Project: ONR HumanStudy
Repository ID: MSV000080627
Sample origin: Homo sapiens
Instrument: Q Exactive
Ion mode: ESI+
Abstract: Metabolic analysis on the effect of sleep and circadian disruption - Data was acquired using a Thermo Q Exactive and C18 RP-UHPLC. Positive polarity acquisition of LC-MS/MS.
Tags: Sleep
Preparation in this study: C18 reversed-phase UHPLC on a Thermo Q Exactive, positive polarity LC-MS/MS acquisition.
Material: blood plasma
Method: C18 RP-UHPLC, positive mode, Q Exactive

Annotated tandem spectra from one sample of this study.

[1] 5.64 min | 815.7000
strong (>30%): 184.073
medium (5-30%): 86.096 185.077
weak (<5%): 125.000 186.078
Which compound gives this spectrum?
Level 3: SM 42:1;O2 | C47H95N2O6P | [M+H]+. Only the total of carbons and double bonds is known.
Fragment ions: 86.096 C5H12N+ | 125.000 C2H6O4P+ | 184.073 C5H15NO4P+

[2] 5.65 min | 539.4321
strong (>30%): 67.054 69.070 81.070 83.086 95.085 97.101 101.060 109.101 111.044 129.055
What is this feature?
C32H59O6+ fits the precursor and fragments; [M+H]+ of C32H58O6. Structure not assigned.
Fragment ions: 67.054 C5H7+ | 69.070 C5H9+ | 81.070 C6H9+ | 83.086 C6H11+ | 95.085 C7H11+ | 97.101 C7H13+ | 101.060 C5H9O2+ | 109.101 C8H13+ | 111.044 C6H7O2+ | 129.055 C6H9O3+

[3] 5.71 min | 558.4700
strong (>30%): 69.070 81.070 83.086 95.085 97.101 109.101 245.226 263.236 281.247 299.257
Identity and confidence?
Likely formula C32H60O6 ([M+NH4]+, ion C32H64NO6+). Class: Fatty Acyls. Confidence 0.93.
Fragment ions: 69.070 C5H9+ | 81.070 C6H9+ | 83.086 C6H11+ | 95.085 C7H11+ | 97.101 C7H13+ | 109.101 C8H13+ | 245.226 C18H29+ | 263.236 C18H31O+ | 281.247 C18H33O2+ | 299.257 C18H35O3+

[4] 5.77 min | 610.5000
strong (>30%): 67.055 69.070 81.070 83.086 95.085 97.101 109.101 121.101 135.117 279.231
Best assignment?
The ion is C36H68NO6+. Confidence 0.92.
Fragment ions: 67.055 C5H7+ | 69.070 C5H9+ | 81.070 C6H9+ | 83.086 C6H11+ | 95.085 C7H11+ | 97.101 C7H13+ | 109.101 C8H13+ | 121.101 C9H13+ | 135.117 C10H15+ | 279.231 C18H31O2+

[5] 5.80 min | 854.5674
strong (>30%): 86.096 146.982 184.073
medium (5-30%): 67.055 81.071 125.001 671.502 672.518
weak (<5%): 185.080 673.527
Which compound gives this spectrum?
The ion is C48H82NNaO8P+. Class: Glycerophospholipids. Another ion of the same compound would help confirm this. Confidence 0.92.
Fragment ions: 67.055 C5H7+ | 81.071 C6H9+ | 86.096 C5H12N+ | 146.982 C2H5NaO4P+ | 185.080 C9H13O4+ | 673.527 C40H75NaO4P+

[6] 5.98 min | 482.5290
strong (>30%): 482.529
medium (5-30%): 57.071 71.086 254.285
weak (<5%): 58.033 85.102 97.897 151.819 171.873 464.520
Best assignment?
Formula C32H67NO ([M+H]+), rings plus double bonds: 0. No structure assigned.
Fragment ions: 57.071 C4H9+ | 71.086 C5H11+ | 85.102 C6H13+ | 254.285 C17H36N+ | 464.520 C32H66N+ (H2O lost) | 482.529 C32H68NO+ precursor

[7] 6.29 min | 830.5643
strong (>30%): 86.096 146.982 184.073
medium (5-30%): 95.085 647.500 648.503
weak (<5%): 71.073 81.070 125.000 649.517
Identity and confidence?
The ion is C46H82NNaO8P+. Class: Glycerophospholipids. Confidence 0.92.
Fragment ions: 81.070 C6H9+ | 86.096 C5H12N+ | 95.085 C7H11+ | 146.982 C2H5NaO4P+

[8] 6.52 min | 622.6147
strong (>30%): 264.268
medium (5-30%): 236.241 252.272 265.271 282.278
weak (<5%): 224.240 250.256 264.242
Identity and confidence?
Lipid: Cer 18:1;O2/22:0 (C40H79NO3, [M+H]+).
Fragment ions: 264.268 C18H34N+ | 282.278 C18H36NO+

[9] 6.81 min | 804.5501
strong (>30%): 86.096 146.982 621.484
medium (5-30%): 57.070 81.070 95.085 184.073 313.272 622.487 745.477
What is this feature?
Likely formula C44H80NO8P ([M+Na]+, ion C44H80NNaO8P+). Class: Glycerophospholipids. Confidence 0.94.
Fragment ions: 57.070 C4H9+ | 81.070 C6H9+ | 86.096 C5H12N+ | 95.085 C7H11+ | 146.982 C2H5NaO4P+ | 313.272 C19H37O3+ | 745.477 C41H71NaO8P+ (C3H9N lost)

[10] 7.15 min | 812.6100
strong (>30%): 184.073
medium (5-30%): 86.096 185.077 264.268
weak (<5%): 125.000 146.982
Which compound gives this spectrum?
[M+H]+ of PC 38:3, C46H86NO8P. Confidence 0.95.
Fragment ions: 86.096 C5H12N+ | 125.000 C2H6O4P+ | 184.073 C5H15NO4P+ | 264.268 C18H34N+

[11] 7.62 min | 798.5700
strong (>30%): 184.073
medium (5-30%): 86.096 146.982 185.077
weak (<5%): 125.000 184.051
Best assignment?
Likely formula C44H80NO9P ([M+H]+, ion C44H81NO9P+). Class: Glycerophospholipids. Confidence 0.97.
Fragment ions: 86.096 C5H12N+ | 125.000 C2H6O4P+ | 184.073 C5H15NO4P+

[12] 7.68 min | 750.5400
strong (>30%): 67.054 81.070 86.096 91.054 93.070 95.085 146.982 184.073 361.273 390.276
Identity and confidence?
The ion is C43H77NO7P+. Confidence 1.00.
Fragment ions: 67.054 C5H7+ | 81.070 C6H9+ | 86.096 C5H12N+ | 91.054 C7H7+ | 93.070 C7H9+ | 95.085 C7H11+ | 184.073 C5H15NO4P+ | 361.273 C23H37O3+

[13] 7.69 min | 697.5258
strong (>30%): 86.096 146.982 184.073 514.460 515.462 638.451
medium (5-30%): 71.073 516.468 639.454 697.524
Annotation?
[M+Na]+ of SM 32:1;O2, C37H75N2O6P. Confidence 0.97.
Fragment ions: 86.096 C5H12N+ | 146.982 C2H5NaO4P+ | 638.451 C34H66NNaO6P+ (C3H9N lost) | 697.524 C37H75N2NaO6P+ precursor
